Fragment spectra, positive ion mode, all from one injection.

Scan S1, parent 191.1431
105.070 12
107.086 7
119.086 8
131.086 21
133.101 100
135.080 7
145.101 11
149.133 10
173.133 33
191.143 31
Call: Composition C13H19O+; not identified further. Estimated probability 1.00. RT = 3.4 min.
Annotated peaks: 191.143 = C13H19O+ (precursor) | 173.133 = C13H17+ (H2O lost) | 149.133 = C11H17+ (C2H2O lost) | 145.101 = C11H13+ (C2H6O lost) | 135.080 = C9H11O+ (C4H8 lost) | 133.101 = C10H13+ (C3H6O lost) | 131.086 = C10H11+ (C3H8O lost) | 119.086 = C9H11+ (C4H8O lost) | 107.086 = C8H11+ (C5H8O lost) | 105.070 = C8H9+ (C5H10O lost)

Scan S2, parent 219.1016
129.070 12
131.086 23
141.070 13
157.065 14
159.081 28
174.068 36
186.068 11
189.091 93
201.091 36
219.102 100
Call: Composition C13H15O3+; not identified further. Estimated probability 1.00. RT = 2.8 min.
Annotated peaks: 219.102 = C13H15O3+ (precursor) | 201.091 = C13H13O2+ (H2O lost) | 189.091 = C12H13O2+ (CH2O lost) | 186.068 = C12H10O2+• | 174.068 = C11H10O2+• | 159.081 = C11H11O+ (C2H4O2 lost) | 157.065 = C11H9O+ (C2H6O2 lost) | 141.070 = C11H9+ (C2H6O3 lost) | 131.086 = C10H11+ (C3H4O3 lost) | 129.070 = C10H9+ (C3H6O3 lost)

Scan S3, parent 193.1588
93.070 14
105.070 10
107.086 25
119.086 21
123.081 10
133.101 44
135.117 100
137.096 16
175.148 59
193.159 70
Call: Ion C13H21O+, likely [M+H]+ of C13H20O; structure open. Estimated probability 0.79. RT = 3.6 min.
Annotated peaks: 193.159 = C13H21O+ (precursor) | 175.148 = C13H19+ (H2O lost) | 137.096 = C9H13O+ (C4H8 lost) | 135.117 = C10H15+ (C3H6O lost) | 133.101 = C10H13+ (C3H8O lost) | 123.081 = C8H11O+ (C5H10 lost) | 119.086 = C9H11+ (C4H10O lost) | 107.086 = C8H11+ (C5H10O lost) | 105.070 = C8H9+ (C5H12O lost) | 93.070 = C7H9+
Chance of each structure for C13H20O [M+H]+: Ionone, CC(=O)C=CC1C(C)=CCCC1(C)C: 0.10 | 1-(3-methyl-6-prop-1-en-2-ylcyclohex-2-en-1-yl)propan-2-one, C=C(C)C1CCC(C)=CC1CC(C)=O: 0.05 | pseudoionone, CC(=O)C=CC=C(C)CCC=C(C)C: 0.04 | not listed: 0.81

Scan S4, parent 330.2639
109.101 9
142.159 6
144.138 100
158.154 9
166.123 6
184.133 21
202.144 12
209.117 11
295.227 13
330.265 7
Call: Tentative composition C18H36NO4+. Estimated probability 0.88. RT = 3.7 min.
Annotated peaks: 330.265 = C18H36NO4+ (precursor) | 295.227 = C18H31O3+ (H2O + NH3 lost) | 202.144 = C10H20NO3+ | 184.133 = C10H18NO2+ | 166.123 = C10H16NO+ | 158.154 = C9H20NO+ | 144.138 = C8H18NO+ | 142.159 = C9H20N+ | 109.101 = C8H13+

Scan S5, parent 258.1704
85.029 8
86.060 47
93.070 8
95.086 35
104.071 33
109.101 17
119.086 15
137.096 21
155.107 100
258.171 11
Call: Ion C13H24NO4+, likely [M+H]+ of C13H23NO4; structure open. Estimated probability 0.88. RT = 3.3 min.
Annotated peaks: 258.171 = C13H24NO4+ (precursor) | 155.107 = C9H15O2+ | 137.096 = C9H13O+ | 119.086 = C9H11+ | 109.101 = C8H13+ | 104.071 = C4H10NO2+ | 95.086 = C7H11+ | 93.070 = C7H9+ | 86.060 = C4H8NO+ | 85.029 = C4H5O2+

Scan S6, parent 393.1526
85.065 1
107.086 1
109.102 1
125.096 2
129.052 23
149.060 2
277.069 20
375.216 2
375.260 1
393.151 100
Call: Ion C18H26NaO8+, likely [M+Na]+ of C18H26O8; structure open. Likely class: Benzene and substituted derivatives. Estimated probability 0.94. RT = 3.2 min.
Annotated peaks: 393.151 = C18H26NaO8+ (precursor) | 277.069 = C12H14NaO6+ | 149.060 = C9H9O2+ | 129.052 = C4H10NaO3+ | 125.096 = C8H13O+ | 109.102 = C8H13+ | 107.086 = C8H11+ | 85.065 = C5H9O+
Chance of each structure for C18H26O8 [M+Na]+: CCOCCOCCOC(=O)c1ccccc1C(=O)OCCOCCO (in silico): 0.18 | not listed: 0.82

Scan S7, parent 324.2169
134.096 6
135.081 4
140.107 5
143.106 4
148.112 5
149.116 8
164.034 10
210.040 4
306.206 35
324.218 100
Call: Ion C18H30NO4+, likely [M+H]+ of C18H29NO4; structure open. Estimated probability 0.70. RT = 3.6 min.
Annotated peaks: 324.218 = C18H30NO4+ (precursor) | 306.206 = C18H28NO3+ (H2O lost) | 164.034 = C8H6NO3+ | 148.112 = C10H14N+ | 143.106 = C8H15O2+ | 140.107 = C8H14NO+ | 135.081 = C9H11O+ | 134.096 = C9H12N+

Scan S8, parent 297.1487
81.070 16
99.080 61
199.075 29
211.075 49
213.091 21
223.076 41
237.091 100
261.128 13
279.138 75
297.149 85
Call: Composition C19H21O3+; not identified further. Estimated probability 1.00. RT = 3.1 min.
Annotated peaks: 297.149 = C19H21O3+ (precursor) | 279.138 = C19H19O2+ (H2O lost) | 261.128 = C19H17O+ (2 H2O lost) | 237.091 = C16H13O2+ (C3H8O lost) | 223.076 = C15H11O2+ (C4H10O lost) | 213.091 = C14H13O2+ (C5H8O lost) | 211.075 = C14H11O2+ (C5H10O lost) | 199.075 = C13H11O2+ (C6H10O lost) | 99.080 = C6H11O+ | 81.070 = C6H9+

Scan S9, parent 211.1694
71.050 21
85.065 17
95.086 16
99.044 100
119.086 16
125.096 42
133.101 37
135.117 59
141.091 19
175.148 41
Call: Ion C13H23O2+, likely [M+H]+ of C13H22O2; structure open. Estimated probability 0.97. RT = 3.6 min.
Annotated peaks: 175.148 = C13H19+ (2 H2O lost) | 141.091 = C8H13O2+ (C5H10 lost) | 135.117 = C10H15+ (C3H8O2 lost) | 133.101 = C10H13+ (C3H10O2 lost) | 125.096 = C8H13O+ (C5H10O lost) | 99.044 = C5H7O2+ | 95.086 = C7H11+ | 85.065 = C5H9O+ | 71.050 = C4H7O+

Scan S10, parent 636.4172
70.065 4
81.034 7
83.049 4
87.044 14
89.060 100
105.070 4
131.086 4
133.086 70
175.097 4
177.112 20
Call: Ion C28H62NO14+, likely [M+NH4]+ of C28H58O14; structure open. Likely class: Organooxygen compounds. Estimated probability 0.92. RT = 2.8 min.
Annotated peaks: 177.112 = C8H17O4+ | 133.086 = C6H13O3+ | 89.060 = C4H9O2+ | 87.044 = C4H7O2+ | 83.049 = C5H7O+ | 81.034 = C5H5O+
Chance of each structure for C28H58O14 [M+NH4]+: CCOCCOCCOCCOCCOCCOCCOCCOCCOCCOCCOCCOCCOCCO: 0.19 | OCCOCCOCCOCCOCCOCCOCCCCOCCOCCOCCOCCOCCOCCO (in silico): 0.13 | not listed: 0.68

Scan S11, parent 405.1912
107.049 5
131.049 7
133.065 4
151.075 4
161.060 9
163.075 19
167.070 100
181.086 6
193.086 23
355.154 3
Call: Composition C22H29O7+; not identified further. Estimated probability 1.00. RT = 2.9 min.
Annotated peaks: 193.086 = C11H13O3+ | 181.086 = C10H13O3+ | 167.070 = C9H11O3+ | 163.075 = C10H11O2+ | 161.060 = C10H9O2+ | 133.065 = C9H9O+ | 131.049 = C9H7O+ | 107.049 = C7H7O+

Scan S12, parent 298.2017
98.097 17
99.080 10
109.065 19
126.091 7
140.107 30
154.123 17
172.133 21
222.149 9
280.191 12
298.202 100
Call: Composition C16H28NO4+; not identified further. Estimated probability 1.00. RT = 3.5 min.
Annotated peaks: 298.202 = C16H28NO4+ (precursor) | 280.191 = C16H26NO3+ (H2O lost) | 222.149 = C13H20NO2+ (C3H8O2 lost) | 172.133 = C9H18NO2+ | 154.123 = C9H16NO+ | 140.107 = C8H14NO+ | 126.091 = C7H12NO+ | 109.065 = C7H9O+ | 99.080 = C6H11O+ | 98.097 = C6H12N+

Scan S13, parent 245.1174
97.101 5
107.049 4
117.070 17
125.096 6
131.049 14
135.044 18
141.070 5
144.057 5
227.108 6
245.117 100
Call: Composition C15H17O3+; not identified further. Estimated probability 0.99. RT = 3.4 min.
Annotated peaks: 245.117 = C15H17O3+ (precursor) | 227.108 = C15H15O2+ (H2O lost) | 144.057 = C10H8O+• | 141.070 = C11H9+ | 135.044 = C8H7O2+ | 131.049 = C9H7O+ | 125.096 = C8H13O+ | 117.070 = C9H9+ | 107.049 = C7H7O+ | 97.101 = C7H13+

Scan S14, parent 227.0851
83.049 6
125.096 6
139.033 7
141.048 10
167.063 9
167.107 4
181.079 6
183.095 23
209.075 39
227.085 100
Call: Ion C10H15N2O2S+, likely [M+H]+ of C10H14N2O2S; structure open. Estimated probability 0.95. RT = 2.9 min.
Annotated peaks: 227.085 = C10H15N2O2S+ (precursor) | 209.075 = C10H13N2OS+ (H2O lost) | 183.095 = C9H15N2S+ (CO2 lost) | 181.079 = C9H13N2S+ (CH2O2 lost) | 167.107 = C10H15O2+ (N2S lost) | 167.063 = C8H11N2S+ (C2H4O2 lost) | 141.048 = C6H9N2S+ (C4H6O2 lost) | 139.033 = C6H7N2S+ (C4H8O2 lost) | 125.096 = C8H13O+ | 83.049 = C5H7O+

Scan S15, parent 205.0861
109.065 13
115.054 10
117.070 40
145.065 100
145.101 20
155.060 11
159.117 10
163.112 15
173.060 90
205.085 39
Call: Composition C12H13O3+; not identified further. Estimated probability 1.00. RT = 2.9 min.
Annotated peaks: 205.085 = C12H13O3+ (precursor) | 173.060 = C11H9O2+ (CH4O lost) | 145.065 = C10H9O+ (C2H4O2 lost) | 117.070 = C9H9+ (C3H4O3 lost) | 115.054 = C9H7+ (C3H6O3 lost) | 109.065 = C7H9O+ (C5H4O2 lost)

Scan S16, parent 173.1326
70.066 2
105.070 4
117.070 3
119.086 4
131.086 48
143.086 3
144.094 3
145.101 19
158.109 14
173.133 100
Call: Composition C13H17+; not identified further. Estimated probability 1.00. RT = 2.8 min.
Annotated peaks: 173.133 = C13H17+ (precursor) | 158.109 = C12H14+• | 145.101 = C11H13+ (C2H4 lost) | 143.086 = C11H11+ (C2H6 lost) | 131.086 = C10H11+ (C3H6 lost) | 119.086 = C9H11+ (C4H6 lost) | 117.070 = C9H9+ (C4H8 lost) | 105.070 = C8H9+ (C5H8 lost)

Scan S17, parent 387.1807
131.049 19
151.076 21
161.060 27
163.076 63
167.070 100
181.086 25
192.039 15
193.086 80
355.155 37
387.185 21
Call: Composition C22H27O6+; not identified further. Estimated probability 0.95. RT = 2.9 min.
Annotated peaks: 387.185 = C22H27O6+ (precursor) | 355.155 = C21H23O5+ (CH4O lost) | 193.086 = C11H13O3+ | 181.086 = C10H13O3+ | 167.070 = C9H11O3+ | 163.076 = C10H11O2+ | 161.060 = C10H9O2+ | 151.076 = C9H11O2+ | 131.049 = C9H7O+
Chance of each structure for C22H28O7 [M+H-H2O]+: COCC=Cc1ccc(OC(CO)Cc2cc(OC)c(O)c(OC)c2)c(OC)c1 (in silico): 0.12 | COCC=Cc1ccc(OC(COC)C(O)c2ccc(O)c(OC)c2)c(OC)c1: 0.08 | not listed: 0.80

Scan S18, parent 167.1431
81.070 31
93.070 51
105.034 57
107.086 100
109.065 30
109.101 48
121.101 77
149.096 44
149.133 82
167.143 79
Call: Composition C11H19O+; not identified further. Estimated probability 1.00. RT = 2.8 min.
Annotated peaks: 167.143 = C11H19O+ (precursor) | 149.133 = C11H17+ (H2O lost) | 121.101 = C9H13+ (C2H6O lost) | 109.101 = C8H13+ (C3H6O lost) | 109.065 = C7H9O+ (C4H10 lost) | 107.086 = C8H11+ (C3H8O lost) | 93.070 = C7H9+ (C4H10O lost) | 81.070 = C6H9+ (C5H10O lost)

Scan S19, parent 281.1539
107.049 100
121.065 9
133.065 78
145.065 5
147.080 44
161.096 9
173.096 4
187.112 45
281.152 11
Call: Composition C19H21O2+; not identified further. Estimated probability 0.98. RT = 3.0 min.
Annotated peaks: 281.152 = C19H21O2+ (precursor) | 187.112 = C13H15O+ (C6H6O lost) | 173.096 = C12H13O+ | 161.096 = C11H13O+ | 147.080 = C10H11O+ | 145.065 = C10H9O+ | 133.065 = C9H9O+ | 121.065 = C8H9O+ | 107.049 = C7H7O+

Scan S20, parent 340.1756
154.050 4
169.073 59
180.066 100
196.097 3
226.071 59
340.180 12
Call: Ion C17H26NO6+, likely [M+H]+ of C17H25NO6; structure open. Estimated probability 0.92. RT = 3.1 min.
Annotated peaks: 226.071 = C10H12NO5+ | 180.066 = C9H10NO3+ | 169.073 = C8H11NO3+• | 154.050 = C7H8NO3+

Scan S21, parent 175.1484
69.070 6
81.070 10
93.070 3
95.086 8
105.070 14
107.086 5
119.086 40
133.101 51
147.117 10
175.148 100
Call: Composition C13H19+; not identified further. May be an in-source fragment. Estimated probability 1.00. RT = 3.6 min.
Annotated peaks: 175.148 = C13H19+ (precursor) | 147.117 = C11H15+ (C2H4 lost) | 133.101 = C10H13+ (C3H6 lost) | 119.086 = C9H11+ (C4H8 lost) | 107.086 = C8H11+ (C5H8 lost) | 105.070 = C8H9+ (C5H10 lost) | 95.086 = C7H11+ (C6H8 lost) | 93.070 = C7H9+ (C6H10 lost) | 81.070 = C6H9+ (C7H10 lost) | 69.070 = C5H9+

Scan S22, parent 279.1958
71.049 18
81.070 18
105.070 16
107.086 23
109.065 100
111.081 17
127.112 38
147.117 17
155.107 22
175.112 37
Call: Composition C17H27O3+; not identified further. Estimated probability 0.99. RT = 3.3 min.
Annotated peaks: 175.112 = C12H15O+ | 155.107 = C9H15O2+ | 147.117 = C11H15+ | 127.112 = C8H15O+ | 111.081 = C7H11O+ | 109.065 = C7H9O+ | 107.086 = C8H11+ | 105.070 = C8H9+ | 81.070 = C6H9+ | 71.049 = C4H7O+

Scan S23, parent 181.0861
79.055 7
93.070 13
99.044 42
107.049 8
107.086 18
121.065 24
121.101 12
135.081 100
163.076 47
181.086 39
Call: Composition C10H13O3+; not identified further. Estimated probability 1.00. RT = 3.5 min.
Annotated peaks: 181.086 = C10H13O3+ (precursor) | 163.076 = C10H11O2+ (H2O lost) | 135.081 = C9H11O+ (CH2O2 lost) | 121.065 = C8H9O+ (C2H4O2 lost) | 107.086 = C8H11+ (C2H2O3 lost) | 107.049 = C7H7O+ (C3H6O2 lost) | 99.044 = C5H7O2+ (C5H6O lost) | 93.070 = C7H9+ (C3H4O3 lost) | 79.055 = C6H7+

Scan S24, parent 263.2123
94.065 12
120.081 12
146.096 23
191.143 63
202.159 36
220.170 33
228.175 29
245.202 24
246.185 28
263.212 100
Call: Tentative composition C16H27N2O+. Estimated probability 0.58. RT = 3.6 min.
Annotated peaks: 263.212 = C16H27N2O+ (precursor) | 246.185 = C16H24NO+ (NH3 lost) | 245.202 = C16H25N2+ (H2O lost) | 228.175 = C16H22N+ (H2O + NH3 lost) | 220.170 = C14H22NO+ (C2H5N lost) | 202.159 = C14H20N+ (C2H7NO lost) | 191.143 = C13H19O+ (C3H8N2 lost) | 146.096 = C10H12N+ | 120.081 = C8H10N+ | 94.065 = C6H8N+

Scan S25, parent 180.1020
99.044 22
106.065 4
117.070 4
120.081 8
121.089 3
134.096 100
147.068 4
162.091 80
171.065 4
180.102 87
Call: Ion C10H14NO2+, likely [M+H]+ of C10H13NO2; structure open. Estimated probability 0.86. RT = 3.1 min.
Annotated peaks: 180.102 = C10H14NO2+ (precursor) | 162.091 = C10H12NO+ (H2O lost) | 134.096 = C9H12N+ (CH2O2 lost) | 120.081 = C8H10N+ (C2H4O2 lost) | 106.065 = C7H8N+ (C3H6O2 lost) | 99.044 = C5H7O2+ (C5H7N lost)

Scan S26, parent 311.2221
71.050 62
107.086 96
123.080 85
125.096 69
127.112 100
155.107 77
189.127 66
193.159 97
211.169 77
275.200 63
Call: Composition C18H31O4+; not identified further. Estimated probability 1.00. RT = 3.4 min.
Annotated peaks: 275.200 = C18H27O2+ (2 H2O lost) | 211.169 = C13H23O2+ | 193.159 = C13H21O+ | 155.107 = C9H15O2+ | 127.112 = C8H15O+ | 125.096 = C8H13O+ | 123.080 = C8H11O+ | 107.086 = C8H11+ | 71.050 = C4H7O+

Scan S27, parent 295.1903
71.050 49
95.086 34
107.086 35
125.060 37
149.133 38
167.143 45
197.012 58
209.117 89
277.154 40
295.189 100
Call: Composition C17H27O4+; not identified further. Estimated probability 0.99. RT = 3.2 min.
Annotated peaks: 295.189 = C17H27O4+ (precursor) | 209.117 = C12H17O3+ (C5H10O lost) | 167.143 = C11H19O+ | 149.133 = C11H17+ | 125.060 = C7H9O2+ | 107.086 = C8H11+ | 95.086 = C7H11+ | 71.050 = C4H7O+

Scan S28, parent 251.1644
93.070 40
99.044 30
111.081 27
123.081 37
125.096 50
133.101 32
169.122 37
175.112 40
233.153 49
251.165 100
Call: Ion C15H23O3+, likely [M+H]+ of C15H22O3; structure open. Estimated probability 0.80. RT = 2.9 min.
Annotated peaks: 251.165 = C15H23O3+ (precursor) | 233.153 = C15H21O2+ (H2O lost) | 175.112 = C12H15O+ (C3H8O2 lost) | 169.122 = C10H17O2+ (C5H6O lost) | 133.101 = C10H13+ | 125.096 = C8H13O+ | 123.081 = C8H11O+ | 111.081 = C7H11O+ | 99.044 = C5H7O2+ | 93.070 = C7H9+

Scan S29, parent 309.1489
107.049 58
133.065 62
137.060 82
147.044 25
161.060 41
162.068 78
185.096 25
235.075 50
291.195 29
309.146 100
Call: Composition C20H21O3+; not identified further. Estimated probability 0.97. RT = 3.7 min.
Annotated peaks: 309.146 = C20H21O3+ (precursor) | 235.075 = C16H11O2+ (C4H10O lost) | 185.096 = C13H13O+ | 162.068 = C10H10O2+• | 161.060 = C10H9O2+ | 147.044 = C9H7O2+ | 137.060 = C8H9O2+ | 133.065 = C9H9O+ | 107.049 = C7H7O+

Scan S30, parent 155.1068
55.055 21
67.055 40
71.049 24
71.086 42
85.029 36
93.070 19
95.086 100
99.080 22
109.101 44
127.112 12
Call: Composition C9H15O2+; not identified further. Estimated probability 1.00. RT = 3.5 min.
Annotated peaks: 127.112 = C8H15O+ (CO lost) | 109.101 = C8H13+ (CH2O2 lost) | 99.080 = C6H11O+ (C3H4O lost) | 95.086 = C7H11+ (C2H4O2 lost) | 93.070 = C7H9+ (C2H6O2 lost) | 85.029 = C4H5O2+ (C5H10 lost) | 71.086 = C5H11+ (C4H4O2 lost) | 71.049 = C4H7O+ (C5H8O lost) | 67.055 = C5H7+ (C4H8O2 lost) | 55.055 = C4H7+

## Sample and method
Species: Homo sapiens
MS platform: Q Exactive
Study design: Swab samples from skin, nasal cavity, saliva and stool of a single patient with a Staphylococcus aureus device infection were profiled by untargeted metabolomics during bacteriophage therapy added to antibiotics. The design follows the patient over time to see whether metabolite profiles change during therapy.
Extract: methanol-water (4:1)
Material: saliva swab
Clinical group: Staphylococcus aureus device infection
Treatment: bacteriophage therapy with antibiotics
Time: day 24
Method: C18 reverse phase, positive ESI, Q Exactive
Project: Bacteriophage
Repository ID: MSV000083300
